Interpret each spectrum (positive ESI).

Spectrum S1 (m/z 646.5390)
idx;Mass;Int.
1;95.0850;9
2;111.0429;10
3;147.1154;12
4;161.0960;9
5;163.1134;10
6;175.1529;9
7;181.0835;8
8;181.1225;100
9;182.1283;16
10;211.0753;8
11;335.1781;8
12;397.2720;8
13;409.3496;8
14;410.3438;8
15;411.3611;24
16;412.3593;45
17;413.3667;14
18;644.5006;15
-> The ion is C40H72NO5+. RT 544 s.
Annotated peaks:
413.3667 C28H47NO+•
411.3611 C29H47O+
211.0753 C14H11O2+
181.1225 C11H17O2+
161.0960 C11H13O+
95.0850 C7H11+

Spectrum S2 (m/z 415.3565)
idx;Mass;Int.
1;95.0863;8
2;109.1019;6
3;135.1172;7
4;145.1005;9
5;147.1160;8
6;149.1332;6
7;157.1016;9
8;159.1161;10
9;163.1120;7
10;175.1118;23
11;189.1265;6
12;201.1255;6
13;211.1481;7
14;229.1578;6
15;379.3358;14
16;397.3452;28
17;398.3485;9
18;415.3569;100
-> Likely formula C28H46O2 ([M+H]+, ion C28H47O2+). Class: Steroids and steroid derivatives. RT 502 s.
Annotated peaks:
415.3569 C28H47O2+ precursor
397.3452 C28H45O+ loss of H2O
379.3358 C28H43+ loss of 2 H2O
229.1578 C16H21O+
211.1481 C16H19+
189.1265 C13H17O+
175.1118 C12H15O+
163.1120 C11H15O+
159.1161 C12H15+
157.1016 C12H13+
149.1332 C11H17+
147.1160 C11H15+
145.1005 C11H13+
135.1172 C10H15+
109.1019 C8H13+
95.0863 C7H11+
Ranked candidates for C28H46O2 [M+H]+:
CC(C)C(C)CCC(C)C1CCC2C3C(C=O)=C4CC(O)CCC4(C)C3CCC12C 17%
7-Ketocampesterol, CC(C)C(C)CCC(C)C1CCC2C3C(=O)C=C4CC(O)CCC4(C)C3CCC12C 12%
CCC(CCCC1CCC2C3C(=O)C=C4CC(O)CCC4(C)C3CCC12C)C(C)C 3%
other 68%

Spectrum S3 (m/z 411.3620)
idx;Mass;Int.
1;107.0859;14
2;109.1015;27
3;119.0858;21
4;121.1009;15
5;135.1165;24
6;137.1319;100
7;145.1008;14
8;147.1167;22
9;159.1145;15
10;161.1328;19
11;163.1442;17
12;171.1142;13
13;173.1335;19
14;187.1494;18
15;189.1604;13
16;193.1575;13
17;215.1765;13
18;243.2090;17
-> The ion is C29H47O+. RT 470 s.
Annotated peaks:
193.1575 C13H21O+
161.1328 C12H17+
147.1167 C11H15+
145.1008 C11H13+
137.1319 C10H17+
135.1165 C10H15+
121.1009 C9H13+
119.0858 C9H11+
109.1015 C8H13+
107.0859 C8H11+

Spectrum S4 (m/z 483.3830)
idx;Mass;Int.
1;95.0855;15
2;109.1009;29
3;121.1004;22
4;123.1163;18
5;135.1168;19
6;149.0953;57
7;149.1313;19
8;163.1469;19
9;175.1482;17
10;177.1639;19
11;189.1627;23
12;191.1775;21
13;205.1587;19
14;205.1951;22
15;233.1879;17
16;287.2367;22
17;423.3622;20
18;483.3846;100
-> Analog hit: 4,5,9,9,13,20,20-heptamethyl-24-oxahexacyclo[17.3.2.0<1,18>.0<4,17>.0<5,14>.0< 8,13>]tetracos-10-yl acetate | CC(=O)OC1CCC2(C)C(CCC3(C)C2CCC2C4C5OCC4(CCC5(C)C)CCC23C)C1(C)C | [M+H-H2O]+ | delta +15.9949 | +O. (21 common, 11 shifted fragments) That gives C32H51O3+. The scaffold is a hypothesis. RT 531 s.
Annotated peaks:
483.3846 C32H51O3+ precursor
423.3622 C30H47O+ loss of C2H4O2
287.2367 C20H31O+
205.1951 C15H25+
205.1587 C14H21O+
189.1627 C14H21+
177.1639 C13H21+
175.1482 C13H19+
149.0953 C10H13O+
135.1168 C10H15+
123.1163 C9H15+
121.1004 C9H13+
109.1009 C8H13+
95.0855 C7H11+

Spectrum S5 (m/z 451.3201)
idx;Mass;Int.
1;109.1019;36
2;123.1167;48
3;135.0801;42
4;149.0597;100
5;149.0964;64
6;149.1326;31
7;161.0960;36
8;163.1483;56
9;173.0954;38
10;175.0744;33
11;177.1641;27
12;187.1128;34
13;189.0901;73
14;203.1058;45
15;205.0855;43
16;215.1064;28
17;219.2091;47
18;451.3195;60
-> Ion formula probably C30H43O3+. RT 463 s.
Annotated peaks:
451.3195 C30H43O3+ precursor
215.1064 C14H15O2+
205.0855 C12H13O3+
203.1058 C13H15O2+
189.0901 C12H13O2+
177.1641 C13H21+
175.0744 C11H11O2+
173.0954 C12H13O+
163.1483 C12H19+
161.0960 C11H13O+
149.1326 C11H17+
149.0964 C10H13O+
149.0597 C9H9O2+
135.0801 C9H11O+
123.1167 C9H15+
109.1019 C8H13+

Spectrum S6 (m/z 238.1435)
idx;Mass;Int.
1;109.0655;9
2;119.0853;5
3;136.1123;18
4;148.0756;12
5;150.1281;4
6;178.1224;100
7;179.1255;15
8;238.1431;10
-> Likely formula C13H19NO3 ([M+H]+, ion C13H20NO3+). RT 277 s.
Annotated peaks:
238.1431 C13H20NO3+ precursor
178.1224 C11H16NO+ loss of C2H4O2
150.1281 C10H16N+ loss of C3H4O3
148.0756 C9H10NO+ loss of C4H10O2
136.1123 C9H14N+
119.0853 C9H11+
109.0655 C7H9O+

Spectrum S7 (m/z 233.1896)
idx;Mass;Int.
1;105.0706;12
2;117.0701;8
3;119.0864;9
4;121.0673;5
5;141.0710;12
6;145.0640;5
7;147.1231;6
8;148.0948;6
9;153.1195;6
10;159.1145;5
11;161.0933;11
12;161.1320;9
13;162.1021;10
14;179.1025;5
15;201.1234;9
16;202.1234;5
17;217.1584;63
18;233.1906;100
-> The ion is C16H25O+. RT 339 s.
Annotated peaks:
233.1906 C16H25O+ precursor
217.1584 C15H21O+ loss of CH4
161.1320 C12H17+ loss of C4H8O
119.0864 C9H11+
117.0701 C9H9+
105.0706 C8H9+

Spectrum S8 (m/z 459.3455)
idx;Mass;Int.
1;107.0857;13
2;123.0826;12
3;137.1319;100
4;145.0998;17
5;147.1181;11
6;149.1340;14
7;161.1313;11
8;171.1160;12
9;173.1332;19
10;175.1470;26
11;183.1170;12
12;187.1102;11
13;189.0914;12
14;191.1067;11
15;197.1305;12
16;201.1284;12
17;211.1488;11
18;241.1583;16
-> The ion is C29H47O4+. RT 282 s.
Annotated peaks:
241.1583 C17H21O+
211.1488 C16H19+
191.1067 C12H15O2+
189.0914 C12H13O2+
183.1170 C14H15+
175.1470 C13H19+
173.1332 C13H17+
171.1160 C13H15+
137.1319 C10H17+
107.0857 C8H11+
Ranked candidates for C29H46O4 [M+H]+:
Cabraleahydroxylactone acetate, CC(=O)OC1CCC2(C)C(CCC3(C)C2CCC2C(C4(C)CCC(=O)O4)CCC23C)C1(C)C 14%
other 86%

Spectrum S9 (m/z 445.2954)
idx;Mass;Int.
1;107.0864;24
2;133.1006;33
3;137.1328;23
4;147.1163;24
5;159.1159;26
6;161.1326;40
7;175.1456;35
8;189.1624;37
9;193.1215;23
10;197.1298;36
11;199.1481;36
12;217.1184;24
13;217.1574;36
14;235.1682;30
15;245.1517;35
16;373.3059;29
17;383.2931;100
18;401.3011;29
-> The ion is C27H41O5+. RT 309 s.
Annotated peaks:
383.2931 C26H39O2+ loss of CH2O3
235.1682 C15H23O2+
217.1574 C15H21O+
199.1481 C15H19+
193.1215 C12H17O2+
161.1326 C12H17+
159.1159 C12H15+
147.1163 C11H15+
137.1328 C10H17+
133.1006 C10H13+
107.0864 C8H11+

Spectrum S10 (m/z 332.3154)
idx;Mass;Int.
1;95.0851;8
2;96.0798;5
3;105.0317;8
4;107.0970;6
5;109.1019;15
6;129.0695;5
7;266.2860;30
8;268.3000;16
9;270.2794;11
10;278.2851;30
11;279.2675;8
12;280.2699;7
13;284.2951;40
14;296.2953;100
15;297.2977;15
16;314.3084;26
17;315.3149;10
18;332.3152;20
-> Likely formula C19H41NO3 ([M+H]+, ion C19H42NO3+). RT 348 s.
Annotated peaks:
332.3152 C19H42NO3+ precursor
296.2953 C19H38NO+ loss of 2 H2O
284.2951 C18H38NO+ loss of CH4O2
279.2675 C19H35O+ loss of 2 H2O + NH3
278.2851 C19H36N+ loss of 3 H2O
270.2794 C17H36NO+ loss of C2H6O2
268.3000 C18H38N+ loss of CH2O2 + H2O
109.1019 C8H13+
96.0798 C6H10N+
95.0851 C7H11+

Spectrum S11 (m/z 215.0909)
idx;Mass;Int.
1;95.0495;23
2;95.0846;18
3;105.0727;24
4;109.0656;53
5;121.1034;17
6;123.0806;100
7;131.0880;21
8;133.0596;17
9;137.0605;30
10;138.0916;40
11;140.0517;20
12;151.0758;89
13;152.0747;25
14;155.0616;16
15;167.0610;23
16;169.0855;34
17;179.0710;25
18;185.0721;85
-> The ion is C10H15O5+. This ion alone may not settle the call. RT 148 s.
Annotated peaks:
179.0710 C10H11O3+ loss of 2 H2O
169.0855 C9H13O3+ loss of CH2O2
151.0758 C9H11O2+ loss of CH2O2 + H2O
137.0605 C8H9O2+ loss of C2H6O3
123.0806 C8H11O+ loss of C2H4O4
109.0656 C7H9O+
95.0846 C7H11+
95.0495 C6H7O+

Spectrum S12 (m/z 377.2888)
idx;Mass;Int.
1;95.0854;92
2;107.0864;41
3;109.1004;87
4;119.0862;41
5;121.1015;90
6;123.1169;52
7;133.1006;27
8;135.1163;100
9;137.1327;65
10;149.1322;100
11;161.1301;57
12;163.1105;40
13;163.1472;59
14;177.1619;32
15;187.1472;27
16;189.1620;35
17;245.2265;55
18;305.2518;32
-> Formula only (level 4): ion C20H41O6+; adduct uncertain. RT 223 s.
Annotated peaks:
245.2265 C18H29+
187.1472 C14H19+
163.1472 C12H19+
149.1322 C11H17+
137.1327 C10H17+
135.1163 C10H15+
133.1006 C10H13+
123.1169 C9H15+
121.1015 C9H13+
119.0862 C9H11+
109.1004 C8H13+
95.0854 C7H11+

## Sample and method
Organism or sample type: Atta texana
Instrument: maXis
Study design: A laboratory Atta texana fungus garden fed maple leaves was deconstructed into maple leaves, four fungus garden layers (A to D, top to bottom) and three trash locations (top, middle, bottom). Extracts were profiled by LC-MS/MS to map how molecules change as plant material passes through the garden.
Run details: extract: dichloromethane-methanol (2:1); method: C18 reversed phase LC, maXis Q-TOF, ESI positive; material: fungus garden; setting: fungus garden layer C
Data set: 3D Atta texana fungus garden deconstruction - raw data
Tags: Atta texana, Fungus-growing Atta texana
MassIVE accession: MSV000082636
